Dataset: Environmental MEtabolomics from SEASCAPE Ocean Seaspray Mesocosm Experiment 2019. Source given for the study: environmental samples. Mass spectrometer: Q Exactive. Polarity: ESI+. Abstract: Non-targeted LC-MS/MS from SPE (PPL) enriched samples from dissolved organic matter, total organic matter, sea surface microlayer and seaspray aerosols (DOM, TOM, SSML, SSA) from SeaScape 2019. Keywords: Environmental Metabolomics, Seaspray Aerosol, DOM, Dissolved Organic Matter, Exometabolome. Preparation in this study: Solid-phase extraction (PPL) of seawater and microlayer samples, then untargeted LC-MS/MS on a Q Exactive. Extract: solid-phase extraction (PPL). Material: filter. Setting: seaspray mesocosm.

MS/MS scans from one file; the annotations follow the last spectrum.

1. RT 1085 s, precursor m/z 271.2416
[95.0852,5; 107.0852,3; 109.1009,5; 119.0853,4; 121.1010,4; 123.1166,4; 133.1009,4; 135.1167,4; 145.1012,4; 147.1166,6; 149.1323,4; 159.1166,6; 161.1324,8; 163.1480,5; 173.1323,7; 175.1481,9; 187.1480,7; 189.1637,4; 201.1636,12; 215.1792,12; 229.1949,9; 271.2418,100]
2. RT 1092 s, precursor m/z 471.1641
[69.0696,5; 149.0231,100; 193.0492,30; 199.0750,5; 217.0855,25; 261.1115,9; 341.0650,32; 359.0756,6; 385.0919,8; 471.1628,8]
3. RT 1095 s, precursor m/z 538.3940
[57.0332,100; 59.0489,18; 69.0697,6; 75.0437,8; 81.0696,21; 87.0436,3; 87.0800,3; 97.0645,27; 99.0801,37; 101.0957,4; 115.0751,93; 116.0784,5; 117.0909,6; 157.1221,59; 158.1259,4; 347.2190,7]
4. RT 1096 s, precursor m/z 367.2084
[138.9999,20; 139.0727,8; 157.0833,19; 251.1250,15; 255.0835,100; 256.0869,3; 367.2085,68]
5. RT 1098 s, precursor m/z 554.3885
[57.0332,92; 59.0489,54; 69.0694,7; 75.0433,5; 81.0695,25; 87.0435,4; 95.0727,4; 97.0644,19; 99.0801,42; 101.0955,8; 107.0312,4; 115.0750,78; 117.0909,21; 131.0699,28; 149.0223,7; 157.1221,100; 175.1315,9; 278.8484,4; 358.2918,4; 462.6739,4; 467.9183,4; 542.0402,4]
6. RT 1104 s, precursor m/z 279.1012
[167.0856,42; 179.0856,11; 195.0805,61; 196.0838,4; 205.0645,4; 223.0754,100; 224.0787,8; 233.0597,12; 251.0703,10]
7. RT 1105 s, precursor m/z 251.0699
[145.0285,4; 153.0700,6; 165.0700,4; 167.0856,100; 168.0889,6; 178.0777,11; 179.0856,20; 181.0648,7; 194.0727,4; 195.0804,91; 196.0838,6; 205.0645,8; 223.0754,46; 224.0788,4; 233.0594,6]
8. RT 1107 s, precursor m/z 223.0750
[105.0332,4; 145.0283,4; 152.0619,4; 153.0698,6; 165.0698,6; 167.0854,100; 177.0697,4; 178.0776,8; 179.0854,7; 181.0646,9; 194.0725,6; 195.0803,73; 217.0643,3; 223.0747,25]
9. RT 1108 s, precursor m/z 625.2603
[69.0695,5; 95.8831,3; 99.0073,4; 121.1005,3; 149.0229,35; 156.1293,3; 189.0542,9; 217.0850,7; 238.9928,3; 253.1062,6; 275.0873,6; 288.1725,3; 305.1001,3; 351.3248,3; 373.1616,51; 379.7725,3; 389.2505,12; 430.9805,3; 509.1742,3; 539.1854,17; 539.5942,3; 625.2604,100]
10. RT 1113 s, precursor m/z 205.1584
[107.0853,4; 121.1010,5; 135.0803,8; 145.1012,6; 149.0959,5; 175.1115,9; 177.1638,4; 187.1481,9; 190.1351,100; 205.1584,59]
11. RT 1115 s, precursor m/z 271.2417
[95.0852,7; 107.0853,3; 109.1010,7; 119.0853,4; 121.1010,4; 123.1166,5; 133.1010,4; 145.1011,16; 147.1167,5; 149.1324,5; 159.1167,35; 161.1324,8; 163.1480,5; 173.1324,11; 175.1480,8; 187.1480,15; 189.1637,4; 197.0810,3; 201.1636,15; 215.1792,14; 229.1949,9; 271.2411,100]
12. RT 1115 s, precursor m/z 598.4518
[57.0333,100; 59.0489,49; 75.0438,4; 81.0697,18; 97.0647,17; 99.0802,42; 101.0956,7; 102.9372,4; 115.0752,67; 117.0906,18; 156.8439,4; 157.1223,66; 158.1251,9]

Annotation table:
1 (271.2416): Ion formula C20H31+; adduct and structure open. Estimated probability 1.00.
Assigned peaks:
  95.0852 C7H11+
  107.0852 C8H11+
  109.1009 C8H13+
  119.0853 C9H11+
  121.1010 C9H13+
  123.1166 C9H15+
  133.1009 C10H13+
  135.1167 C10H15+
  145.1012 C11H13+
  147.1166 C11H15+
  149.1323 C11H17+
  159.1166 C12H15+
  161.1324 C12H17+
  163.1480 C12H19+
  173.1323 C13H17+ (loss of C7H14)
  175.1481 C13H19+ (loss of C7H12)
  187.1480 C14H19+ (loss of C6H12)
  189.1637 C14H21+ (loss of C6H10)
  201.1636 C15H21+ (loss of C5H10)
  215.1792 C16H23+ (loss of C4H8)
  229.1949 C17H25+ (loss of C3H6)
  271.2418 precursor
2 (471.1641): Ion formula C25H27O9+; adduct and structure open. May be an in-source fragment.
Assigned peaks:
  69.0696 C5H9+
  149.0231 C8H5O3+
  193.0492 C10H9O4+
  199.0750 C13H11O2+
  217.0855 C13H13O3+
  261.1115 C15H17O4+
  341.0650 C18H13O7+
  359.0756 C18H15O8+
  385.0919 C20H17O8+ (loss of C5H10O)
  471.1628 precursor
3 (538.3940): Ion C27H56NO9+, likely [M+NH4]+ of C27H52O9; structure open. Likely class: Organooxygen compounds. Estimated probability 0.93.
Assigned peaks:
  57.0332 C3H5O+
  59.0489 C3H7O+
  69.0697 C5H9+
  75.0437 C3H7O2+
  81.0696 C6H9+
  97.0645 C6H9O+
  99.0801 C6H11O+
  115.0751 C6H11O2+
  117.0909 C6H13O2+
  157.1221 C9H17O2+
4 (367.2084): Ion C18H32NaO6+, likely [M+Na]+ of C18H32O6; structure open.
Assigned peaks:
  138.9999 C4H4NaO4+
  139.0727 C6H12NaO2+
  157.0833 C6H14NaO3+
  251.1250 C12H20NaO4+
  255.0835 C10H16NaO6+
  367.2085 precursor
5 (554.3885): Ion C27H56NO10+, likely [M+NH4]+ of C27H52O10; structure open. Estimated probability 0.95.
Assigned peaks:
  57.0332 C3H5O+
  59.0489 C3H7O+
  69.0694 C5H9+
  75.0433 C3H7O2+
  81.0695 C6H9+
  97.0644 C6H9O+
  99.0801 C6H11O+
  101.0955 C6H13O+
  115.0750 C6H11O2+
  117.0909 C6H13O2+
  131.0699 C6H11O3+
  149.0223 C8H5O3+
  157.1221 C9H17O2+
6 (279.1012): Ion formula C18H15O3+; adduct and structure open.
Assigned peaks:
  167.0856 C13H11+
  179.0856 C14H11+
  195.0805 C14H11O+ (loss of C4H4O2)
  223.0754 C15H11O2+ (loss of C3H4O)
  233.0597 C16H9O2+ (loss of C2H6O)
  251.0703 C16H11O3+ (loss of C2H4)
7 (251.0699): Ion formula C16H11O3+; adduct and structure open.
Assigned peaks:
  145.0285 C9H5O2+
  153.0700 C12H9+ (loss of C4H2O3)
  167.0856 C13H11+ (loss of C3O3)
  178.0777 C14H10+•
  179.0856 C14H11+ (loss of C2O3)
  181.0648 C13H9O+ (loss of C3H2O2)
  195.0804 C14H11O+ (loss of C2O2)
  205.0645 C15H9O+ (loss of CH2O2)
  223.0754 C15H11O2+ (loss of CO)
  233.0594 C16H9O2+ (loss of H2O)
8 (223.0750): Ion formula C15H11O2+; adduct and structure open.
Assigned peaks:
  145.0283 C9H5O2+ (loss of C6H6)
  153.0698 C12H9+ (loss of C3H2O2)
  165.0698 C13H9+ (loss of C2H2O2)
  167.0854 C13H11+ (loss of C2O2)
  177.0697 C14H9+ (loss of CH2O2)
  179.0854 C14H11+ (loss of CO2)
  181.0646 C13H9O+ (loss of C2H2O)
  195.0803 C14H11O+ (loss of CO)
  223.0747 precursor
9 (625.2603): Ion C32H42NaO11+, likely [M+Na]+ of C32H42O11; structure open.
Assigned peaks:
  69.0695 C5H9+
  99.0073 C4H3O3+
  121.1005 C9H13+
  149.0229 C8H5O3+
  189.0542 C11H9O3+
  217.0850 C13H13O3+
  253.1062 C13H17O5+
  373.1616 C19H26NaO6+
  625.2604 precursor
10 (205.1584): Ion formula C14H21O+; adduct and structure open. Estimated probability 0.99.
Assigned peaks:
  107.0853 C8H11+ (loss of C6H10O)
  121.1010 C9H13+ (loss of C5H8O)
  135.0803 C9H11O+ (loss of C5H10)
  145.1012 C11H13+ (loss of C3H8O)
  149.0959 C10H13O+ (loss of C4H8)
  175.1115 C12H15O+ (loss of C2H6)
  187.1481 C14H19+ (loss of H2O)
  190.1351 C13H18O+•
  205.1584 precursor
11 (271.2417): Ion formula C20H31+; adduct and structure open. Estimated probability 1.00.
Assigned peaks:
  95.0852 C7H11+
  107.0853 C8H11+
  109.1010 C8H13+
  119.0853 C9H11+
  121.1010 C9H13+
  123.1166 C9H15+
  133.1010 C10H13+
  145.1011 C11H13+
  147.1167 C11H15+
  149.1324 C11H17+
  159.1167 C12H15+
  161.1324 C12H17+
  163.1480 C12H19+
  173.1324 C13H17+ (loss of C7H14)
  175.1480 C13H19+ (loss of C7H12)
  187.1480 C14H19+ (loss of C6H12)
  189.1637 C14H21+ (loss of C6H10)
  201.1636 C15H21+ (loss of C5H10)
  215.1792 C16H23+ (loss of C4H8)
  229.1949 C17H25+ (loss of C3H6)
  271.2411 precursor
12 (598.4518): Ion C30H64NO10+, likely [M+NH4]+ of C30H60O10; structure open. Likely class: Organooxygen compounds.
Ranked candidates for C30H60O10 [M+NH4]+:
  C=CCOCC(C)OCC(C)OCC(C)OCC(C)OCC(C)OCC(C)OCC(C)OCC(C)OCC(C)O (in silico), p=0.18
  C=CCOC(C)COC(C)COC(C)COC(C)COC(C)COC(C)COC(C)COC(C)COC(C)CO (in silico), p=0.05
  other, p=0.77
Assigned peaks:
  57.0333 C3H5O+
  59.0489 C3H7O+
  81.0697 C6H9+
  97.0647 C6H9O+
  99.0802 C6H11O+
  101.0956 C6H13O+
  115.0752 C6H11O2+
  117.0906 C6H13O2+
  157.1223 C9H17O2+
